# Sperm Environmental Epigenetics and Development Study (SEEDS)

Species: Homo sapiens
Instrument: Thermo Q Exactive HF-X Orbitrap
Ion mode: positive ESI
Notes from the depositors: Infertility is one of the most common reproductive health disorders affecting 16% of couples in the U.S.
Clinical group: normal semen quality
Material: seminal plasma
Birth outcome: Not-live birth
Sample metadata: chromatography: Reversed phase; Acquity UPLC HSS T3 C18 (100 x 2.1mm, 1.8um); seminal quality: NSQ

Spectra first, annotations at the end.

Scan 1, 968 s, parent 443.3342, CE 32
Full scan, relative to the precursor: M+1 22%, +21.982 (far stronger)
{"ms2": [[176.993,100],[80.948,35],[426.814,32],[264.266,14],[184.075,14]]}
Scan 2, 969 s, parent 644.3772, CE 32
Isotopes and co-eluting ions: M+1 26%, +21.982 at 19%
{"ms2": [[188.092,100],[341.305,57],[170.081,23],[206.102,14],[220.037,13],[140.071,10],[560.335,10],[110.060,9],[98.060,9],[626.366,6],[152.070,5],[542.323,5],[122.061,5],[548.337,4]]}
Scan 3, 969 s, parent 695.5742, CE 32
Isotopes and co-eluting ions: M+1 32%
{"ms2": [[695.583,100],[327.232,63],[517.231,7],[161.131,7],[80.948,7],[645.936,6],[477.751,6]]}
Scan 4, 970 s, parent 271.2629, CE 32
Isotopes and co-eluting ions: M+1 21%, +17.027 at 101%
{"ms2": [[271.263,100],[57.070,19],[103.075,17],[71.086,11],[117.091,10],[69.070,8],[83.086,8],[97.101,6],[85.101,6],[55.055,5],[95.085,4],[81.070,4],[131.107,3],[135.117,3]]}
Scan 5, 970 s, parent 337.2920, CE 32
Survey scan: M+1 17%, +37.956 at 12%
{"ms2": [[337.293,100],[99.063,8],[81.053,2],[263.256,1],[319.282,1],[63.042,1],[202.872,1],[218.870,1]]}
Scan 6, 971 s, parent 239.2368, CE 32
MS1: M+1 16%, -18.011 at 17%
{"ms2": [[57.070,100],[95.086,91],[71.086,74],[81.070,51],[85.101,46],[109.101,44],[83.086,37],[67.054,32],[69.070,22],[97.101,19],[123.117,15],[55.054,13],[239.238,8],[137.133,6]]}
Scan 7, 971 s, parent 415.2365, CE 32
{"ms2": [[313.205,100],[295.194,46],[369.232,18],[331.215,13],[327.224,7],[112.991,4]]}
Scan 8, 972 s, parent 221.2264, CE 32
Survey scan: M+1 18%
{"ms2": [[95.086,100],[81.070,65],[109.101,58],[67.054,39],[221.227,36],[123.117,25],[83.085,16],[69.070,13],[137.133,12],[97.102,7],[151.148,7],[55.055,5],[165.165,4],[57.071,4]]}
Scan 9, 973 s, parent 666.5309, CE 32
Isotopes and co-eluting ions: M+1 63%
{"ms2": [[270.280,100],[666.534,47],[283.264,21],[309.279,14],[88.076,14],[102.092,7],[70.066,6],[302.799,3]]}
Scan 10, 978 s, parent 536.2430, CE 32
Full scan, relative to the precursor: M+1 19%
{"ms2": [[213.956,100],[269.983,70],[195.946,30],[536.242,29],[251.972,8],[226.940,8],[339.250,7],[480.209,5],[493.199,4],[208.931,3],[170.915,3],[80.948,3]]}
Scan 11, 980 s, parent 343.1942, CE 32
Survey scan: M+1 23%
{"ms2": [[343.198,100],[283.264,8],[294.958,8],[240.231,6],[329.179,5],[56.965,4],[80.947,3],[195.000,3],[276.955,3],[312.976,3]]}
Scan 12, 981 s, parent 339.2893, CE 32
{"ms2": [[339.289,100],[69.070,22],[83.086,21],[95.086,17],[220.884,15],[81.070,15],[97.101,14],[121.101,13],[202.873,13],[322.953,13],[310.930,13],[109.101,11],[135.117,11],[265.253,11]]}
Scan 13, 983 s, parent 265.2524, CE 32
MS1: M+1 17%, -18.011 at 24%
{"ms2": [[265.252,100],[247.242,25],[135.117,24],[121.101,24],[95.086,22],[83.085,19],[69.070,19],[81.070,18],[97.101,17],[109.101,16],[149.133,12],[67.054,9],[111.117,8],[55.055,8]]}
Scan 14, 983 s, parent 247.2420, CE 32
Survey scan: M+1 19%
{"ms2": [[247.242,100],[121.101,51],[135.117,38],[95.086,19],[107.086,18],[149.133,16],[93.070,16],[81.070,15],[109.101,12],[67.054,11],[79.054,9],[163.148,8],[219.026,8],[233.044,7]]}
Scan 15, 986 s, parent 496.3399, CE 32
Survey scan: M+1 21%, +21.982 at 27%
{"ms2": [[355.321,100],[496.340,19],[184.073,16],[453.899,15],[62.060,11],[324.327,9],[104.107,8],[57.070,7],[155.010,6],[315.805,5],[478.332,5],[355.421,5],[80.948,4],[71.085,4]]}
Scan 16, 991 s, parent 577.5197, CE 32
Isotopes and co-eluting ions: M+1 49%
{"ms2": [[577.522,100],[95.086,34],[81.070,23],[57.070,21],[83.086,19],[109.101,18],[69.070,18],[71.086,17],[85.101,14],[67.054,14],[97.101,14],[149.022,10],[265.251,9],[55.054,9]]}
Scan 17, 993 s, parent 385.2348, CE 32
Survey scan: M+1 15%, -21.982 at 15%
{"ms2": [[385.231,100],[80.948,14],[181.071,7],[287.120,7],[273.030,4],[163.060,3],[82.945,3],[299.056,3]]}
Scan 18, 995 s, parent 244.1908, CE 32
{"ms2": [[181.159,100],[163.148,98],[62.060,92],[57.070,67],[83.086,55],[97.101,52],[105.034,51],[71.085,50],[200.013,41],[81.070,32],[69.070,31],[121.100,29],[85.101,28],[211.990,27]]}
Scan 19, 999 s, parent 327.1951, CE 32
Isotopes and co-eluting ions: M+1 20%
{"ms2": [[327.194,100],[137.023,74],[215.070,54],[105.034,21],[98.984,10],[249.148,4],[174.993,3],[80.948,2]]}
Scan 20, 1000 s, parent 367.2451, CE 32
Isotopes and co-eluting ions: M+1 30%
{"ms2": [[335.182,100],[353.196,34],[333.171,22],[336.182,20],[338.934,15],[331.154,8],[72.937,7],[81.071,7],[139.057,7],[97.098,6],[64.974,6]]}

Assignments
1 (443.3342): Unassigned.
2 (644.3772): C29H59NO12P+; most likely C29H58NO12P as [M+H]+. No structure assigned.
Assigned peaks: 98.060 C5H8NO+; 110.060 C6H8NO+; 122.061 C7H8NO+; 140.071 C7H10NO2+; 152.070 C8H10NO2+; 170.081 C8H12NO3+; 188.092 C8H14NO4+; 206.102 C8H16NO5+; 220.037 C7H11NO5P+; 341.305 C21H41O3+; 542.323 C28H49NO7P+; 548.337 C27H51NO8P+ (C2H8O4 lost); 560.335 C28H51NO8P+ (CH8O4 lost); 626.366 C29H57NO11P+ (H2O lost)
Ranked candidates for C29H58NO12P [M+H]+: CCCCCCCCCCCCCCCCCC(=O)OCC(O)COP(=O)(O)OCCNCC1(O)OCC(O)C(O)C1O, p=0.09; CCCCCCCCCCCCCCCCCC(=O)OC(CO)COP(=O)(O)OCCNCC1(O)OCC(O)C(O)C1O, p=0.04; other, p=0.87
3 (695.5742): Unknown.
4 (271.2629): C17H35O2+; most likely C17H34O2 as [M+H]+. No structure assigned.
Assigned peaks: 55.055 C4H7+; 57.070 C4H9+; 69.070 C5H9+; 71.086 C5H11+; 81.070 C6H9+; 83.086 C6H11+; 85.101 C6H13+; 95.085 C7H11+; 97.101 C7H13+; 103.075 C5H11O2+; 117.091 C6H13O2+; 131.107 C7H15O2+; 135.117 C10H15+; 271.263 precursor
Ranked candidates for C17H34O2 [M+H]+: Methyl hexadecanoate, CCCCCCCCCCCCCCCC(=O)OC, p=0.38; other, p=0.62
5 (337.2920): Unknown.
6 (239.2368): Composition C16H31O+; not identified further. Likely class: Fatty Acyls.
Assigned peaks: 55.054 C4H7+; 57.070 C4H9+; 67.054 C5H7+; 69.070 C5H9+; 71.086 C5H11+; 81.070 C6H9+; 83.086 C6H11+; 85.101 C6H13+; 95.086 C7H11+; 97.101 C7H13+; 109.101 C8H13+; 123.117 C9H15+; 137.133 C10H17+; 239.238 precursor
7 (415.2365): No confident match or formula.
8 (221.2264): Composition C16H29+; not identified further.
Assigned peaks: 55.055 C4H7+; 67.054 C5H7+; 69.070 C5H9+; 81.070 C6H9+; 83.085 C6H11+; 95.086 C7H11+; 97.102 C7H13+; 109.101 C8H13+; 123.117 C9H15+ (C7H14 lost); 137.133 C10H17+ (C6H12 lost); 151.148 C11H19+ (C5H10 lost); 221.227 precursor
9 (666.5309): Best formula C39H71NO7 as [M+H]+; not identified further.
Assigned peaks: 70.066 C4H8N+; 88.076 C4H10NO+; 102.092 C5H12NO+; 270.280 C17H36NO+; 283.264 C18H35O2+; 309.279 C20H37O2+; 666.534 precursor
10 (536.2430): No annotation.
11 (343.1942): No confident match or formula.
12 (339.2893): Composition C21H39O3+; not identified further.
Assigned peaks: 69.070 C5H9+; 81.070 C6H9+; 83.086 C6H11+; 95.086 C7H11+; 97.101 C7H13+; 109.101 C8H13+; 121.101 C9H13+; 135.117 C10H15+; 265.253 C18H33O+ (C3H6O2 lost); 339.289 precursor
13 (265.2524): Composition C18H33O+; not identified further.
Assigned peaks: 55.055 C4H7+; 67.054 C5H7+; 69.070 C5H9+; 81.070 C6H9+; 83.085 C6H11+; 95.086 C7H11+; 97.101 C7H13+; 109.101 C8H13+; 111.117 C8H15+; 121.101 C9H13+; 135.117 C10H15+; 149.133 C11H17+; 247.242 C18H31+ (H2O lost); 265.252 precursor
14 (247.2420): Composition C18H31+; not identified further.
Assigned peaks: 67.054 C5H7+; 79.054 C6H7+; 81.070 C6H9+; 93.070 C7H9+; 95.086 C7H11+; 107.086 C8H11+; 109.101 C8H13+; 121.101 C9H13+; 135.117 C10H15+; 149.133 C11H17+ (C7H14 lost); 163.148 C12H19+ (C6H12 lost); 247.242 precursor
15 (496.3399): Composition C24H51NO7P+; not identified further.
Assigned peaks: 57.070 C4H9+; 62.060 C2H8NO+; 71.085 C5H11+; 104.107 C5H14NO+; 155.010 C3H8O5P+; 184.073 C5H15NO4P+; 324.327 C21H42NO+; 355.321 C22H43O3+; 496.340 precursor
16 (577.5197): Ion formula probably C37H69O4+.
Assigned peaks: 55.054 C4H7+; 57.070 C4H9+; 67.054 C5H7+; 69.070 C5H9+; 71.086 C5H11+; 81.070 C6H9+; 83.086 C6H11+; 85.101 C6H13+; 95.086 C7H11+; 97.101 C7H13+; 109.101 C8H13+; 577.522 precursor
17 (385.2348): Unknown.
18 (244.1908): Composition C13H26NO3+; not identified further.
Assigned peaks: 57.070 C4H9+; 62.060 C2H8NO+; 69.070 C5H9+; 71.085 C5H11+; 81.070 C6H9+; 83.086 C6H11+; 85.101 C6H13+; 97.101 C7H13+; 105.034 C7H5O+; 163.148 C12H19+ (CH7NO3 lost); 181.159 C12H21O+ (CH5NO2 lost)
19 (327.1951): Composition C21H27O3+; not identified further. Likely class: Benzene and substituted derivatives.
Assigned peaks: 105.034 C7H5O+; 137.023 C7H5O3+; 215.070 C13H11O3+; 249.148 C15H21O3+ (C6H6 lost); 327.194 precursor
20 (367.2451): Unknown.
